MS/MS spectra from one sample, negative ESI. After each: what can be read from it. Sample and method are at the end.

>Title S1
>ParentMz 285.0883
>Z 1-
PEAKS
59.0139 6 "C2H3O2-"; 116.0506 100 "C8H6N-"; 142.0662 10 "C10H8N-"; 156.0821 5 "C11H10N-";
167.0615 10 "C11H7N2-"; 181.0771 5 "C12H9N2-"; 183.0927 20 "C12H11N2-"; 211.0876 8 "C13H11N2O- loss of C2H2O3";
241.0985 13 "C14H13N2O2- loss of CO2"
ID: Likely formula C15H14N2O4 ([M-H]-, ion C15H13N2O4-). Collision energy 27.5.

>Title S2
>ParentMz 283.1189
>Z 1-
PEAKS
59.0139 100 "C2H3O2-"; 179.1078 63 "C11H15O2-"; 223.0978 5 "C12H15O4- loss of C2H4O2"
ID: Likely formula C14H20O6 ([M-H]-, ion C14H19O6-). Collision energy 27.5.

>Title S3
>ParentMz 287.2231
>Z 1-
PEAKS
58.0062 3; 59.0139 3 "C2H3O2-"; 92.1161 1; 97.0658 3 "C6H9O-";
99.0815 10 "C6H11O-"; 109.0658 1 "C7H9O-"; 115.0765 2 "C6H11O2-"; 127.0767 4 "C7H11O2-";
129.0919 4 "C7H13O2-"; 141.1286 11 "C9H17O-"; 143.0715 1 "C7H11O3-"; 169.1233 2 "C10H17O2-";
171.1387 3 "C10H19O2-"; 241.2172 2 "C15H29O2- loss of CH2O2"; 251.2019 2 "C16H27O2- loss of 2 H2O"; 269.2123 4 "C16H29O3- loss of H2O";
285.2074 3; 287.2229 100 "precursor"
ID: Ion formula C16H31O4-; adduct and structure open. Class: Fatty Acyls. Collision energy 27.5.

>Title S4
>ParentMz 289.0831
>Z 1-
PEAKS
58.0299 30 "C2H4NO-"; 70.0299 15 "C3H4NO-"; 72.0091 8 "C2H2NO2-"; 72.0456 4 "C3H6NO-";
74.0248 100 "C2H4NO2-"; 98.0247 30 "C4H4NO2-"; 116.0355 23 "C4H6NO3-"; 116.0506 53 "C8H6N-";
130.0661 7 "C9H8N-"; 142.0664 14 "C10H8N-"; 159.0929 11 "C10H11N2-"; 201.1033 7 "C12H13N2O- loss of C2O4";
203.0828 87 "C11H11N2O2- loss of C3H2O3"; 245.0932 96 "C13H13N2O3- loss of CO2"
ID: Likely formula C14H14N2O5 ([M-H]-, ion C14H13N2O5-). Class: Carboxylic acids and derivatives. Collision energy 27.5.
Candidates for C14H14N2O5 [M-H]-, with the chance of each: Malonyltryptophan, O=C(O)CC(=O)NC(Cc1c[nH]c2ccccc12)C(=O)O (0.16); other (0.84)

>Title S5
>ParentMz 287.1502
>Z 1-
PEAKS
59.0139 100 "C2H3O2-"; 209.1185 8 "C12H17O3- loss of C2H6O3"; 227.1289 40 "C12H19O4- loss of C2H4O2"; 269.1413 11;
287.1502 84 "precursor"
ID: Ion formula C14H23O6-; adduct and structure open. Collision energy 27.5.

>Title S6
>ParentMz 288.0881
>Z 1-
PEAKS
59.0139 18 "C2H3O2-"; 85.0294 17 "C4H5O2-"; 96.0090 50 "C4H2NO2-"; 98.0247 100 "C4H4NO2-";
110.0248 52 "C5H4NO2-"; 112.0405 29 "C5H6NO2-"; 116.0506 46 "C8H6N-"; 117.0710 14 "C9H9-";
118.0663 39 "C8H8N-"; 140.0351 10 "C6H6NO3-"; 142.0662 36 "C10H8N-"; 144.0819 45 "C10H10N-";
170.0612 50 "C11H8NO-"; 172.0768 10 "C11H10NO-"; 200.0720 20 "C12H10NO2- loss of C3H4O3"; 202.0875 24 "C12H12NO2- loss of C3H2O3";
216.1032 32 "C13H14NO2- loss of C2O3"; 244.0980 30 "C14H14NO3- loss of CO2"
ID: Likely formula C15H15NO5 ([M-H]-, ion C15H14NO5-). Collision energy 27.5.

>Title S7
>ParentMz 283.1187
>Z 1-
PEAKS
59.0139 100 "C2H3O2-"; 179.1077 56 "C11H15O2-"; 223.0978 6 "C12H15O4- loss of C2H4O2"; 240.0428 12;
268.0380 23
ID: Likely formula C14H20O6 ([M-H]-, ion C14H19O6-). Collision energy 27.5.

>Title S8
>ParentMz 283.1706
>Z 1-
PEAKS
107.0503 98 "C7H7O-"; 163.1129 100 "C11H15O-"; 283.1706 73 "precursor"
ID: Likely formula C19H24O2 ([M-H]-, ion C19H23O2-). Class: Benzene and substituted derivatives. Collision energy 27.5.
Candidates for C19H24O2 [M-H]-, with the chance of each: Cc1ccc(O)c(Cc2cc(C)cc(C(C)(C)C)c2O)c1 (0.39); 3-butyl-2-[(2-hydroxy-5-methylphenyl)methyl]-4-methylphenol, CCCCc1c(C)ccc(O)c1Cc1cc(C)ccc1O (0.03); other (0.58)

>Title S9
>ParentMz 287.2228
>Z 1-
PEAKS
58.0060 2; 59.0139 5 "C2H3O2-"; 97.0657 4 "C6H9O-"; 99.0813 8 "C6H11O-";
111.0822 1 "C7H11O-"; 115.0765 1 "C6H11O2-"; 127.0766 2 "C7H11O2-"; 141.1289 11 "C9H17O-";
143.0721 1 "C7H11O3-"; 169.1238 1 "C10H17O2-"; 241.2163 1 "C15H29O2- loss of CH2O2"; 249.1853 1;
251.2026 1; 264.9567 1; 267.1973 2; 269.2127 4 "C16H29O3- loss of H2O";
285.2066 5; 287.2230 100 "precursor"
ID: Ion formula C16H31O4-; adduct and structure open. Class: Fatty Acyls. Collision energy 27.5.

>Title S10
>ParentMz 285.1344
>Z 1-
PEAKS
59.0139 100 "C2H3O2-"; 181.1234 68 "C11H17O2-"; 225.1136 11 "C12H17O4- loss of C2H4O2"
ID: Ion formula C14H21O6-; adduct and structure open. Collision energy 27.5.

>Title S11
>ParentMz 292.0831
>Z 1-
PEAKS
82.0298 100 "C4H4NO-"; 83.0138 17 "C4H3O2-"; 84.0456 10 "C4H6NO-"; 98.0247 27 "C4H4NO2-";
100.0405 13 "C4H6NO2-"; 111.0326 27 "C5H5NO2-•"; 118.0662 11 "C8H8N-"; 127.0034 10 "C5H3O4-";
144.0457 8 "C9H6NO-"; 147.0452 48 "C9H7O2-"; 164.0717 65 "C9H10NO2-"; 184.0769 32 "C12H10NO-";
186.0921 17 "C12H12NO-"; 202.0876 24 "C12H12NO2- loss of C2H2O4"; 230.0823 18 "C13H12NO3- loss of CH2O3"; 246.0773 87 "C13H12NO4- loss of CH2O2";
274.0724 53 "C14H12NO5- loss of H2O"; 292.0817 16 "precursor"
ID: Ion formula C14H14NO6-; adduct and structure open. Class: Carboxylic acids and derivatives. Collision energy 27.5.

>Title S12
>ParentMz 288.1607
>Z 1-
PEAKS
59.0138 2 "C2H3O2-"; 108.0455 6 "C6H6NO-"; 109.0294 6 "C6H5O2-"; 134.0248 53 "C7H4NO2-";
135.0327 13 "C7H5NO2-•"; 136.0404 45 "C7H6NO2-"; 137.0247 3 "C7H5O3-"; 176.0353 7 "C9H6NO3-";
288.1608 100 "precursor"
ID: Likely formula C17H23NO3 ([M-H]-, ion C17H22NO3-). Collision energy 27.5.

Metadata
Study organism: Glycine max
Mass spectrometer: Q Exactive
Project: Reference metabolome of Glycine max, several tissues, redundant spectra removed
